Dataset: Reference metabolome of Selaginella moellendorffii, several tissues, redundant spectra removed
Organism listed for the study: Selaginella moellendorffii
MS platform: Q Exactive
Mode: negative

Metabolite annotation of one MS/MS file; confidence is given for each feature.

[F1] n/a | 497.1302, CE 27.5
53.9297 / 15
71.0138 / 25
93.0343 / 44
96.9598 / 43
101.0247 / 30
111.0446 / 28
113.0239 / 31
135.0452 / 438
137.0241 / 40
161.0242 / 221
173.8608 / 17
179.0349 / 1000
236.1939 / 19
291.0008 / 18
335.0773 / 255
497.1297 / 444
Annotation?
C22H25O13-; most likely C22H26O13 as [M-H]-. No structure assigned. (p = 0.99).
Fragment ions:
- m/z 497.1297 precursor
- m/z 335.0773 C16H15O8-
- m/z 179.0349 C9H7O4-
- m/z 161.0242 C9H5O3-
- m/z 137.0241 C7H5O3-
- m/z 135.0452 C8H7O2-
- m/z 93.0343 C6H5O-

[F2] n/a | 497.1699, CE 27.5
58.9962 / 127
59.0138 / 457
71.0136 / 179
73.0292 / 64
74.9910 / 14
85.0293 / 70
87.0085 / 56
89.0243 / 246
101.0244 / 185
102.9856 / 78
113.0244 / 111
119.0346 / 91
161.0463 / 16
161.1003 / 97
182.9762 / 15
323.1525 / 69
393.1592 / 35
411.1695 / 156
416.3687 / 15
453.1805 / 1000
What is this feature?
Ion C20H33O12S-; neutral C19H32O10S, RDBE 4; structure open.
Fragment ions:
- m/z 453.1805 C19H33O10S- (CO2 lost)
- m/z 411.1695 C17H31O9S- (C3H2O3 lost)
- m/z 161.1003 C8H17OS-
- m/z 119.0346 C4H7O4-
- m/z 113.0244 C5H5O3-
- m/z 102.9856 C3H3O2S-
- m/z 101.0244 C4H5O3-
- m/z 89.0243 C3H5O3-
- m/z 87.0085 C3H3O3-
- m/z 85.0293 C4H5O2-
- m/z 73.0292 C3H5O2-
- m/z 71.0136 C3H3O2-
- m/z 59.0138 C2H3O2-
- m/z 58.9962 C2H3S-

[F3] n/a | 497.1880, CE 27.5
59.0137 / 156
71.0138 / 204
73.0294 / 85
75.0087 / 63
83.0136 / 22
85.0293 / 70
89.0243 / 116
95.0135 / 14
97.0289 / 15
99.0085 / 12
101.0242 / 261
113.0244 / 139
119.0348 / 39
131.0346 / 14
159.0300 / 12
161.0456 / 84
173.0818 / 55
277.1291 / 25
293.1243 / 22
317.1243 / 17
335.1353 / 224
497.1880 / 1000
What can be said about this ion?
Ion formula C20H33O14-; adduct and structure open. (p = 0.99).
Fragment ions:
- m/z 497.1880 precursor
- m/z 335.1353 C14H23O9-
- m/z 317.1243 C14H21O8-
- m/z 293.1243 C12H21O8-
- m/z 277.1291 C12H21O7-
- m/z 173.0818 C8H13O4-
- m/z 161.0456 C6H9O5-
- m/z 159.0300 C6H7O5-
- m/z 131.0346 C5H7O4-
- m/z 119.0348 C4H7O4-
- m/z 113.0244 C5H5O3-
- m/z 101.0242 C4H5O3-
- m/z 99.0085 C4H3O3-
- m/z 97.0289 C5H5O2-
- m/z 95.0135 C5H3O2-
- m/z 89.0243 C3H5O3-
- m/z 85.0293 C4H5O2-
- m/z 83.0136 C4H3O2-
- m/z 75.0087 C2H3O3-
- m/z 73.0294 C3H5O2-
- m/z 71.0138 C3H3O2-
- m/z 59.0137 C2H3O2-

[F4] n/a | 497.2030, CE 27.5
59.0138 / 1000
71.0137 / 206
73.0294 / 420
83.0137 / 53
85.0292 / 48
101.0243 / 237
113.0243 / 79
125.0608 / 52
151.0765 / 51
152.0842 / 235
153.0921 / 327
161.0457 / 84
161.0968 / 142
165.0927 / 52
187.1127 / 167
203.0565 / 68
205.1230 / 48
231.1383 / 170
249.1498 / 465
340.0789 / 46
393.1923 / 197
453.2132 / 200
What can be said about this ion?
C24H33O11-; most likely C24H34O11 as [M-H]-. No structure assigned. Class: Prenol lipids. (p = 0.92).
Fragment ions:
- m/z 453.2132 C23H33O9- (CO2 lost)
- m/z 393.1923 C21H29O7-
- m/z 249.1498 C15H21O3-
- m/z 205.1230 C13H17O2-
- m/z 203.0565 C8H11O6-
- m/z 187.1127 C13H15O-
- m/z 165.0927 C10H13O2-
- m/z 161.0968 C11H13O-
- m/z 161.0457 C6H9O5-
- m/z 153.0921 C9H13O2-
- m/z 152.0842 C9H12O2-•
- m/z 151.0765 C9H11O2-
- m/z 125.0608 C7H9O2-
- m/z 113.0243 C5H5O3-
- m/z 101.0243 C4H5O3-
- m/z 85.0292 C4H5O2-
- m/z 83.0137 C4H3O2-
- m/z 73.0294 C3H5O2-
- m/z 71.0137 C3H3O2-
- m/z 59.0138 C2H3O2-

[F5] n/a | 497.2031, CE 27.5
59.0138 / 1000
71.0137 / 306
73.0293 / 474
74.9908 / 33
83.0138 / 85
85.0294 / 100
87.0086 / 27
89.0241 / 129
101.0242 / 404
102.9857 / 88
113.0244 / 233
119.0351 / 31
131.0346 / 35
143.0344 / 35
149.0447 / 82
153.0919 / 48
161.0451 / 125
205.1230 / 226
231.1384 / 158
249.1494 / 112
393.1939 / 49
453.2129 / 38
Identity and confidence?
C24H33O11-; most likely C24H34O11 as [M-H]-. No structure assigned. Class: Prenol lipids. (p = 0.94).
Fragment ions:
- m/z 393.1939 C21H29O7-
- m/z 249.1494 C15H21O3-
- m/z 205.1230 C13H17O2-
- m/z 161.0451 C6H9O5-
- m/z 153.0919 C9H13O2-
- m/z 113.0244 C5H5O3-
- m/z 101.0242 C4H5O3-
- m/z 89.0241 C3H5O3-
- m/z 85.0294 C4H5O2-
- m/z 83.0138 C4H3O2-
- m/z 73.0293 C3H5O2-
- m/z 71.0137 C3H3O2-
- m/z 59.0138 C2H3O2-

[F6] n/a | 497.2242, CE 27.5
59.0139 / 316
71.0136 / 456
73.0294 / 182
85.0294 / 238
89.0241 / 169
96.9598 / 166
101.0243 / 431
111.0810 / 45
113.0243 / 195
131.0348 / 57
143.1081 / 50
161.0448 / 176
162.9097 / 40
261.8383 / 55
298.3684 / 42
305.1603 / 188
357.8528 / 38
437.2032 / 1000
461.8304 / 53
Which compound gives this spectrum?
Ion formula C21H37O13-; adduct and structure open. (p = 0.98).
Fragment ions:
- m/z 437.2032 C19H33O11- (C2H4O2 lost)
- m/z 305.1603 C14H25O7-
- m/z 143.1081 C8H15O2-
- m/z 131.0348 C5H7O4-
- m/z 113.0243 C5H5O3-
- m/z 111.0810 C7H11O-
- m/z 101.0243 C4H5O3-
- m/z 89.0241 C3H5O3-
- m/z 85.0294 C4H5O2-
- m/z 73.0294 C3H5O2-
- m/z 71.0136 C3H3O2-
- m/z 59.0139 C2H3O2-

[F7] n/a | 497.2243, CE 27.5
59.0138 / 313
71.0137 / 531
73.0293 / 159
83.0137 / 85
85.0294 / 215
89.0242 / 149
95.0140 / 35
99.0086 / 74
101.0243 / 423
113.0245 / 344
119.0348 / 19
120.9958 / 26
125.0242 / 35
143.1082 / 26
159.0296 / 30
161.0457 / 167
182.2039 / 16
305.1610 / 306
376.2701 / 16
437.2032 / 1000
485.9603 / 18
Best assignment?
Ion formula C21H37O13-; adduct and structure open. (p = 0.98).
Fragment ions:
- m/z 437.2032 C19H33O11- (C2H4O2 lost)
- m/z 305.1610 C14H25O7-
- m/z 161.0457 C6H9O5-
- m/z 113.0245 C5H5O3-
- m/z 101.0243 C4H5O3-
- m/z 99.0086 C4H3O3-
- m/z 89.0242 C3H5O3-
- m/z 85.0294 C4H5O2-
- m/z 83.0137 C4H3O2-
- m/z 73.0293 C3H5O2-
- m/z 71.0137 C3H3O2-
- m/z 59.0138 C2H3O2-

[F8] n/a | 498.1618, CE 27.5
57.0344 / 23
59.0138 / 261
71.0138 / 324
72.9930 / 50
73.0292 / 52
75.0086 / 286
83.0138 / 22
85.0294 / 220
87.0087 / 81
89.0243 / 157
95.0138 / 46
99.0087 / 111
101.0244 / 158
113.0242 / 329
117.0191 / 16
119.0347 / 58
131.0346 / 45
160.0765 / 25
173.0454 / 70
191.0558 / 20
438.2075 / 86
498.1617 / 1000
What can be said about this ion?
C22H28NO12-; most likely C22H29NO12 as [M-H]-. No structure assigned. (p = 0.99).
Fragment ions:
- m/z 498.1617 precursor
- m/z 191.0558 C7H11O6-
- m/z 173.0454 C7H9O5-
- m/z 160.0765 C10H10NO-
- m/z 131.0346 C5H7O4-
- m/z 119.0347 C4H7O4-
- m/z 117.0191 C4H5O4-
- m/z 113.0242 C5H5O3-
- m/z 101.0244 C4H5O3-
- m/z 99.0087 C4H3O3-
- m/z 95.0138 C5H3O2-
- m/z 89.0243 C3H5O3-
- m/z 87.0087 C3H3O3-
- m/z 85.0294 C4H5O2-
- m/z 83.0138 C4H3O2-
- m/z 75.0086 C2H3O3-
- m/z 73.0292 C3H5O2-
- m/z 72.9930 C2HO3-
- m/z 71.0138 C3H3O2-
- m/z 59.0138 C2H3O2-
- m/z 57.0344 C3H5O-
